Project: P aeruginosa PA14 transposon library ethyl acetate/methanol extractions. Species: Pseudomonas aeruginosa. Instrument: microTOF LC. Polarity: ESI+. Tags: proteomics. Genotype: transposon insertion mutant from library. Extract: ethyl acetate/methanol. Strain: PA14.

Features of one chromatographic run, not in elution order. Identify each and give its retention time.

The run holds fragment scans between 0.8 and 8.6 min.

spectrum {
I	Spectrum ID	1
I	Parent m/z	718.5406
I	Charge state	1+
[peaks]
peak 79.0536 108 (C6H7+)
peak 109.1003 76 (C8H13+)
peak 121.1041 70
peak 239.2452 93
peak 240.2299 96 (C15H30NO+)
peak 247.2354 87
peak 265.2622 82
peak 288.1925 76
peak 313.2792 114
peak 317.2517 79
peak 322.3012 96
peak 343.2519 70
peak 406.3272 90
peak 575.5004 157
peak 576.4911 73
peak 577.5170 999 (C37H69O4+)
peak 578.5170 565 (C36H68NO4+)
peak 632.3987 79
}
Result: [M+H]+ of PE 34:1, C39H76NO8P. It comes off at 388 s.

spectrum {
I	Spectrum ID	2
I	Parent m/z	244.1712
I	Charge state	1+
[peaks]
peak 130.0648 11
peak 158.0555 25
peak 159.0674 405
peak 160.0696 55
peak 172.0752 125 (C11H10NO+ (piece *CCc1cc(=O)c2ccccc2[nH]1))
peak 173.0785 26
peak 184.0764 35
peak 185.0822 9
peak 186.0888 11
peak 242.1512 14
peak 244.1698 999 (precursor)
}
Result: [M+H]+ of C16H21NO: HHQ, CCCCCCCc1cc(=O)c2ccccc2[nH]1. Likely class: Quinolines and derivatives. It comes off at 230 s.
Chance of each structure for C16H21NO [M+H]+: 0.99 HHQ, CCCCCCCc1cc(=O)c2ccccc2[nH]1 | 0.01 other

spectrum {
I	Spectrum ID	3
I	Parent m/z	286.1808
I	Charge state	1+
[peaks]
peak 93.0546 54
peak 146.0575 110
peak 148.0651 79
peak 157.0490 67
peak 159.0724 60
peak 171.0719 67
peak 174.0527 206
peak 175.0641 714
peak 176.0710 189 (C10H10NO2+)
peak 186.0548 752 (C11H8NO2+)
peak 187.0623 85
peak 188.0705 245 (C11H10NO2+ loss of C7H14)
peak 189.0996 60
peak 200.0766 112
peak 202.0819 162
peak 212.1061 62 (C14H14NO+ loss of C4H10O)
peak 229.1381 73
peak 286.1817 999 (precursor)
}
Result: Ion C18H24NO2+, likely [M+H]+ of C18H23NO2; structure open. Likely class: Quinolines and derivatives. It comes off at 363 s.
Chance of each structure for C18H23NO2 [M+H]+: 0.30 1-hydroxy-2-(non-1-en-1-yl)quinolin-4-one, CCCCCCCC=Cc1cc(=O)c2ccccc2n1O | 0.12 CCCCCCCC=Cc1[nH]c2ccccc2c(=O)c1O (in silico) | 0.58 other

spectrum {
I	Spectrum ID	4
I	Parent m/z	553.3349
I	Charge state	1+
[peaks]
peak 147.0528 42
peak 169.0454 88 (C6H10NaO4+)
peak 170.9967 71
peak 177.0082 43
peak 187.0567 59 (C6H12NaO5+)
peak 211.1311 287
peak 212.1300 105
peak 245.0346 66
peak 305.1329 45 (C15H22NaO5+)
peak 357.1863 537 (C16H30NaO7+)
peak 358.1964 79
peak 391.1743 46
peak 407.2747 518 (C22H40NaO5+)
peak 408.2799 181
peak 409.1647 42
peak 409.2853 97
peak 512.4521 47
peak 553.3307 999 (precursor)
}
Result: Ion C28H50NaO9+, likely [M+Na]+ of C28H50O9; structure open. Likely class: Fatty Acyls. It comes off at 334 s.
Chance of each structure for C28H50O9 [M+Na]+: 0.12 CCCCCCC=CCC(CC(=O)OC(CCCCCCC)CC(=O)O)OC1OC(C)C(O)C(O)C1O | 0.11 CCCCCCCC=CC(CC(=O)O)OC(=O)CC(CCCCCCC)OC1OC(C)C(O)C(O)C1O (in silico) | 0.77 other

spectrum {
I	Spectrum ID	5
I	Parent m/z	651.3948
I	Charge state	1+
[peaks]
peak 85.0281 48 (C4H5O2+)
peak 97.0652 22
peak 109.1018 24
peak 111.1165 39
peak 129.0553 40
peak 135.1156 185 (C10H15+)
peak 153.0578 38
peak 153.1274 999 (C10H17O+)
peak 154.1326 96
peak 171.0658 23
peak 171.1382 831 (C10H19O2+)
peak 172.1391 93
peak 189.1474 81 (C10H21O3+)
peak 201.0731 26
peak 239.0896 79 (C12H15O5+)
peak 257.0983 39
peak 275.1105 37
peak 293.1255 34
}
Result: Ion formula C32H59O13+; adduct and structure open. Likely class: Fatty Acyls. It comes off at 293 s.

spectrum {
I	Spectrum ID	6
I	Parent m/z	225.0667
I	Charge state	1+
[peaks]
peak 130.0427 25
peak 152.0486 71 (C11H6N+ loss of C2H3NO2)
peak 153.0480 57
peak 170.0580 43 (C11H8NO+ loss of C2HNO)
peak 171.0569 31
peak 179.0610 999 (C12H7N2+ loss of CH2O2)
peak 180.0632 197
peak 197.0712 119 (C12H9N2O+ loss of CO)
peak 198.0692 23
peak 207.0559 403 (C13H7N2O+ loss of H2O)
peak 208.0565 101
peak 212.0569 25
peak 225.0653 180 (precursor)
}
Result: [M+H]+ of C13H8N2O2: phenazine-1-carboxylic acid, O=C(O)c1cccc2nc3ccccc3nc12. Likely class: Diazanaphthalenes. It comes off at 203 s.
Chance of each structure for C13H8N2O2 [M+H]+: 0.95 phenazine-1-carboxylic acid, O=C(O)c1cccc2nc3ccccc3nc12 | 0.05 other

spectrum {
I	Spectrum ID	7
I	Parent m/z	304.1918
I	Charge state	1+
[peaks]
peak 132.0439 51 (C8H6NO+)
peak 158.0586 152 (C10H8NO+)
peak 159.0673 328
peak 174.0557 65 (C10H8NO2+)
peak 175.0587 86
peak 176.0699 165 (C10H10NO2+)
peak 183.0658 72
peak 184.0762 132
peak 198.0910 139
peak 202.0830 89
peak 240.1440 39
peak 264.0792 38
peak 268.1740 39
peak 286.1798 999 (C18H24NO2+ loss of H2O)
peak 287.1818 215
peak 298.2656 45
peak 302.1753 55
peak 304.1874 174 (precursor)
}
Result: Ion formula C18H26NO3+; adduct and structure open. Likely class: Quinolines and derivatives. It comes off at 232 s.

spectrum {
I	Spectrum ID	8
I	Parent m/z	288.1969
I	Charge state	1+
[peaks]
peak 95.0449 55
peak 130.0669 48 (C9H8N+)
peak 147.0730 42
peak 159.0679 547
peak 160.0766 57 (C10H10NO+)
peak 168.0754 37
peak 172.0796 72
peak 173.0826 55
peak 175.0547 66
peak 184.0739 108
peak 189.0709 43
peak 198.0931 63
peak 199.0926 93
peak 226.1470 39
peak 270.1858 999 (C18H24NO+ loss of H2O)
peak 271.1931 221
peak 286.1841 69
peak 288.1971 82 (precursor)
}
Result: Ion formula C18H26NO2+; adduct and structure open. Likely class: Quinolines and derivatives. It comes off at 224 s.

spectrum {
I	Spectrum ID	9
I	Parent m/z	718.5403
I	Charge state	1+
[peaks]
peak 85.1040 104
peak 110.1079 77
peak 135.1200 88
peak 237.2163 58
peak 239.2430 122
peak 260.1791 72
peak 265.2572 106
peak 269.2532 56
peak 308.2866 66
peak 339.2901 130 (C21H39O3+)
peak 575.5131 244 (C34H72O4P+)
peak 576.4952 72
peak 576.8972 66
peak 577.5138 999
peak 577.8928 64
peak 578.5143 220
peak 579.5292 66
peak 660.7610 96
}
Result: Ion formula C39H77NO8P+; adduct and structure open. Likely class: Glycerophospholipids. It comes off at 515 s.
